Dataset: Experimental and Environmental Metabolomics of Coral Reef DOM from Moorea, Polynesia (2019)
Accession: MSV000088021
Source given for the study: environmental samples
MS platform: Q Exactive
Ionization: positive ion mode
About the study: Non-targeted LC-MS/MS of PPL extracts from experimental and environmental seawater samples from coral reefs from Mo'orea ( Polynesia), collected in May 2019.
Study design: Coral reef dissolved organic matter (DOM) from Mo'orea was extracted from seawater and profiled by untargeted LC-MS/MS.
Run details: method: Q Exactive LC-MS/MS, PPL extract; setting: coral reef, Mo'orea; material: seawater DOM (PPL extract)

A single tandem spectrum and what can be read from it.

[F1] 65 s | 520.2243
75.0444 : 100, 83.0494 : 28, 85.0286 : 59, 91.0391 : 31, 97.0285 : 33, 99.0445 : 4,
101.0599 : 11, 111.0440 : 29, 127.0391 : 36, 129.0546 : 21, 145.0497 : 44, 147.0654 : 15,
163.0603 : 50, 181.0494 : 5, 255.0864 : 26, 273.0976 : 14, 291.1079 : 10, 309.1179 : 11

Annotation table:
F1 (520.2243): C19H38NO15+; most likely C19H34O15 as [M+NH4]+. No structure assigned. Estimated probability 1.00.
Assigned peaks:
- 75.0444 C3H7O2+
- 83.0494 C5H7O+
- 85.0286 C4H5O2+
- 91.0391 C3H7O3+
- 97.0285 C5H5O2+
- 99.0445 C5H7O2+
- 101.0599 C5H9O2+
- 111.0440 C6H7O2+
- 127.0391 C6H7O3+
- 129.0546 C6H9O3+
- 145.0497 C6H9O4+
- 147.0654 C6H11O4+
- 163.0603 C6H11O5+
- 181.0494 C9H9O4+
- 255.0864 C12H15O6+
- 273.0976 C12H17O7+
- 309.1179 C12H21O9+
